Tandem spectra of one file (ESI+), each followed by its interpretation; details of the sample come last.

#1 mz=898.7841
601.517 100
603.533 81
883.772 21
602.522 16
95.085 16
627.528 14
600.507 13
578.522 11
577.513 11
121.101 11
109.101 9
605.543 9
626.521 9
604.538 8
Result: Lipid: TG 54:5 (C57H100O6, [M+NH4]+). Sum composition; the individual chains are not resolved. RT = 12.3 min Collision energy 35.
Peak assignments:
95.085 C7H11+
109.101 C8H13+
121.101 C9H13+
601.517 C39H69O4+
603.533 C39H71O4+

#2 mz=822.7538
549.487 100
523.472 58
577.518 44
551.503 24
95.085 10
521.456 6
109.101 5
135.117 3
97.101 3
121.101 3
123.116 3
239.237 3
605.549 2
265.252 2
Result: [M+NH4]+ of TG 48:1, C51H96O6 (rule-based lipid annotation). RT = 12.5 min Collision energy 35.
Peak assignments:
95.085 C7H11+
109.101 C8H13+
521.456 C33H61O4+
523.472 C33H63O4+
549.487 C35H65O4+
551.503 C35H67O4+
577.518 C37H69O4+

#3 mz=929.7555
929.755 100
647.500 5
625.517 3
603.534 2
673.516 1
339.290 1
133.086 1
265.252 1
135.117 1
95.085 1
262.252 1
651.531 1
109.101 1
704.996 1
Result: Best ion formula, uncertain: C59H102NaO6+. RT = 12.3 min Collision energy 35.
Peak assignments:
95.085 C7H11+
109.101 C8H13+
135.117 C10H15+
265.252 C18H33O+
339.290 C21H39O3+
603.534 C39H71O4+
673.516 C43H70NaO4+
929.755 precursor

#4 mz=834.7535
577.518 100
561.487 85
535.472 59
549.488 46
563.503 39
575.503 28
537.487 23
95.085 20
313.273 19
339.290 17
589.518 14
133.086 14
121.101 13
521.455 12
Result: triacylglycerol; TG 49:2; C52H96O6; [M+NH4]+. RT = 12.3 min Collision energy 35.
Peak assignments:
95.085 C7H11+
121.101 C9H13+
313.273 C19H37O3+
339.290 C21H39O3+
521.455 C33H61O4+
535.472 C34H63O4+
537.487 C34H65O4+
549.488 C35H65O4+
561.487 C36H65O4+
563.503 C36H67O4+
575.503 C37H67O4+
577.518 C37H69O4+
589.518 C38H69O4+

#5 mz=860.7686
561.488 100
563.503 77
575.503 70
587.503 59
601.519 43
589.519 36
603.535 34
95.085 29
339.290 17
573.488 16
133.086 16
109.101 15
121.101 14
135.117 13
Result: [M+NH4]+ of TG 51:3, C54H98O6 (rule-based lipid annotation). RT = 12.3 min Collision energy 35.
Peak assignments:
95.085 C7H11+
109.101 C8H13+
121.101 C9H13+
135.117 C10H15+
339.290 C21H39O3+
561.488 C36H65O4+
563.503 C36H67O4+
573.488 C37H65O4+
575.503 C37H67O4+
587.503 C38H67O4+
589.519 C38H69O4+
601.519 C39H69O4+
603.535 C39H71O4+

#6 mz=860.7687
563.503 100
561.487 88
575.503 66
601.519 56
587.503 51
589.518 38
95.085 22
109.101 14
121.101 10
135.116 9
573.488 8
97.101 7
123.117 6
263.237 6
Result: Level 3: TG 51:3 | C54H98O6 | [M+NH4]+. RT = 12.3 min Collision energy 35.
Peak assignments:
95.085 C7H11+
97.101 C7H13+
109.101 C8H13+
121.101 C9H13+
123.117 C9H15+
135.116 C10H15+
263.237 C18H31O+
561.487 C36H65O4+
563.503 C36H67O4+
573.488 C37H65O4+
575.503 C37H67O4+
587.503 C38H67O4+
589.518 C38H69O4+
601.519 C39H69O4+

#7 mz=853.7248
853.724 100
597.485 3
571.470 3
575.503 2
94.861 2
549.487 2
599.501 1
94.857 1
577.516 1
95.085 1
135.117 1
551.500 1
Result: Likely formula C53H98O6 ([M+Na]+, ion C53H98NaO6+). Class: Glycerolipids. RT = 12.5 min Collision energy 35.
Peak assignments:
95.085 C7H11+
135.117 C10H15+
549.487 C35H65O4+
551.500 C33H68NaO4+
575.503 C37H67O4+
597.485 C37H66NaO4+
853.724 precursor

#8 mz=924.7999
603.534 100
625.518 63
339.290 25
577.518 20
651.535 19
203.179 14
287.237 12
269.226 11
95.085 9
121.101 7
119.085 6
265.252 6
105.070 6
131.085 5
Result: Level 3: TG 56:6 | C59H102O6 | [M+NH4]+. Only the total of carbons and double bonds is known. RT = 12.3 min Collision energy 35.
Peak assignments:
95.085 C7H11+
105.070 C8H9+
119.085 C9H11+
121.101 C9H13+
131.085 C10H11+
203.179 C15H23+
265.252 C18H33O+
269.226 C20H29+
287.237 C20H31O+
339.290 C21H39O3+
577.518 C37H69O4+
603.534 C39H71O4+
625.518 C41H69O4+
651.535 C43H71O4+

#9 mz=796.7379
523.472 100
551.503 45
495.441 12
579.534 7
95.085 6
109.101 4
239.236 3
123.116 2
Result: [M+NH4]+ of TG 46:0, C49H94O6 (rule-based lipid annotation). RT = 12.5 min Collision energy 35.
Peak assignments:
95.085 C7H11+
109.101 C8H13+
495.441 C31H59O4+
523.472 C33H63O4+
551.503 C35H67O4+
579.534 C37H71O4+

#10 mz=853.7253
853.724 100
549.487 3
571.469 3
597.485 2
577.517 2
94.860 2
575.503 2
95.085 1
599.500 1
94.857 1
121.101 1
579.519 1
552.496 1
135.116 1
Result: Likely formula C53H98O6 ([M+Na]+, ion C53H98NaO6+). Class: Glycerolipids. RT = 12.4 min Collision energy 35.
Peak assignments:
95.085 C7H11+
121.101 C9H13+
135.116 C10H15+
549.487 C35H65O4+
575.503 C37H67O4+
597.485 C37H66NaO4+
853.724 precursor

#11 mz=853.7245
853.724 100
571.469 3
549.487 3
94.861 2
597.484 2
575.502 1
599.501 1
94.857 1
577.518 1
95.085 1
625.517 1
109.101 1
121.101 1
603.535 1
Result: Likely formula C53H98O6 ([M+Na]+, ion C53H98NaO6+). Class: Glycerolipids. RT = 12.4 min Collision energy 35.
Peak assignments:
95.085 C7H11+
109.101 C8H13+
121.101 C9H13+
549.487 C35H65O4+
597.484 C37H66NaO4+
603.535 C39H71O4+
625.517 C39H70NaO4+
853.724 precursor

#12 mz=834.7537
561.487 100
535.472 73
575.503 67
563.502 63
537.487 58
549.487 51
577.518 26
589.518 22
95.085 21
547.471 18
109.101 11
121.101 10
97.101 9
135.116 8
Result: triacylglycerol; TG 49:2; C52H96O6; [M+NH4]+. RT = 12.3 min Collision energy 35.
Peak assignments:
95.085 C7H11+
97.101 C7H13+
109.101 C8H13+
121.101 C9H13+
135.116 C10H15+
535.472 C34H63O4+
537.487 C34H65O4+
547.471 C35H63O4+
549.487 C35H65O4+
561.487 C36H65O4+
563.502 C36H67O4+
575.503 C37H67O4+
577.518 C37H69O4+
589.518 C38H69O4+

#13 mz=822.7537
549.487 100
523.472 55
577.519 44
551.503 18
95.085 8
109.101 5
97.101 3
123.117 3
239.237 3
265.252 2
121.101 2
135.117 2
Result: Level 3: TG 48:1 | C51H96O6 | [M+NH4]+. RT = 12.4 min Collision energy 35.
Peak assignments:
95.085 C7H11+
109.101 C8H13+
523.472 C33H63O4+
549.487 C35H65O4+
551.503 C35H67O4+
577.519 C37H69O4+

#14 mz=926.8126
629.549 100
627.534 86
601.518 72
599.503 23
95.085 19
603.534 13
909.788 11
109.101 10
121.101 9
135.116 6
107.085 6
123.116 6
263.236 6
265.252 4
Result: [M+NH4]+ of TG 56:5, C59H104O6 (rule-based lipid annotation). RT = 12.5 min Collision energy 35.
Peak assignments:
95.085 C7H11+
107.085 C8H11+
109.101 C8H13+
121.101 C9H13+
123.116 C9H15+
135.116 C10H15+
263.236 C18H31O+
265.252 C18H33O+
599.503 C39H67O4+
601.518 C39H69O4+
603.534 C39H71O4+
627.534 C41H71O4+
629.549 C41H73O4+
909.788 C59H105O6+ (loss of NH3)

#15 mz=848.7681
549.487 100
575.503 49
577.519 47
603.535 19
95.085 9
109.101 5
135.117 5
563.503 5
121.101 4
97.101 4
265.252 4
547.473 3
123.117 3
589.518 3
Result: Lipid: TG 50:2 (C53H98O6, [M+NH4]+). Only the total of carbons and double bonds is known. RT = 12.3 min Collision energy 35.
Peak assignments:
95.085 C7H11+
97.101 C7H13+
109.101 C8H13+
121.101 C9H13+
135.117 C10H15+
549.487 C35H65O4+
563.503 C36H67O4+
575.503 C37H67O4+
577.519 C37H69O4+
603.535 C39H71O4+

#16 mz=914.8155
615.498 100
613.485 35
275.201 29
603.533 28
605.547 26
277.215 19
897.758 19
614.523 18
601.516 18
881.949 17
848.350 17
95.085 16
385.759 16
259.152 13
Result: Best ion formula, uncertain: C58H108NO6+. RT = 12.3 min Collision energy 35.
Peak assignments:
95.085 C7H11+
259.152 C13H23O5+
275.201 C18H27O2+
277.215 C18H29O2+
601.516 C39H69O4+
603.533 C39H71O4+
605.547 C39H73O4+
614.523 C40H70O4+•
615.498 C39H67O5+

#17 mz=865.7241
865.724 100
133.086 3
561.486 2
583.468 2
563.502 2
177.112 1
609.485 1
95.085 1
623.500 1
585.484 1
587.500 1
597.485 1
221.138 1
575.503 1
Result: Likely formula C54H98O6 ([M+Na]+, ion C54H98NaO6+). Class: Glycerolipids. RT = 12.3 min Collision energy 35.
Peak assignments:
95.085 C7H11+
575.503 C37H67O4+
583.468 C36H64NaO4+
609.485 C38H66NaO4+
623.500 C39H68NaO4+
865.724 precursor

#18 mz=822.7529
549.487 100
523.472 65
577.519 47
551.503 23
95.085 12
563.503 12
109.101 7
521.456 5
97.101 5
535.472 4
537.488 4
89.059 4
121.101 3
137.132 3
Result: triacylglycerol; TG 48:1; C51H96O6; [M+NH4]+. RT = 12.3 min Collision energy 35.
Peak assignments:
95.085 C7H11+
97.101 C7H13+
109.101 C8H13+
521.456 C33H61O4+
523.472 C33H63O4+
535.472 C34H63O4+
537.488 C34H65O4+
549.487 C35H65O4+
551.503 C35H67O4+
563.503 C36H67O4+
577.519 C37H69O4+

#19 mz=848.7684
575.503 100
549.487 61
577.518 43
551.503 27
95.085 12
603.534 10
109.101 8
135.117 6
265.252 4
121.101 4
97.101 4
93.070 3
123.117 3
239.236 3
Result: Lipid: TG 50:2 (C53H98O6, [M+NH4]+). Sum composition; the individual chains are not resolved. RT = 12.5 min Collision energy 35.
Peak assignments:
95.085 C7H11+
109.101 C8H13+
135.117 C10H15+
265.252 C18H33O+
549.487 C35H65O4+
551.503 C35H67O4+
575.503 C37H67O4+
577.518 C37H69O4+
603.534 C39H71O4+

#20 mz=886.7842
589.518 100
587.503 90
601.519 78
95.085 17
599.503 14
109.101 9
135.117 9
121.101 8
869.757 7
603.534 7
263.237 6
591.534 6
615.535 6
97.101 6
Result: [M+NH4]+ of TG 53:4, C56H100O6 (rule-based lipid annotation). RT = 12.3 min Collision energy 35.
Peak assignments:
95.085 C7H11+
97.101 C7H13+
109.101 C8H13+
121.101 C9H13+
135.117 C10H15+
263.237 C18H31O+
587.503 C38H67O4+
589.518 C38H69O4+
591.534 C38H71O4+
599.503 C39H67O4+
601.519 C39H69O4+
603.534 C39H71O4+
615.535 C40H71O4+
869.757 C56H101O6+ (loss of NH3)

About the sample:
Source: Homo sapiens
MS platform: Obitrap ID-X Tribrid
Decomposition stage: Fresh
Method: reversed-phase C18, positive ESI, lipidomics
Clinical group: deceased body donor
Time: 2-10 days (fresh, pre-placement)
Material: tibial bone
Project: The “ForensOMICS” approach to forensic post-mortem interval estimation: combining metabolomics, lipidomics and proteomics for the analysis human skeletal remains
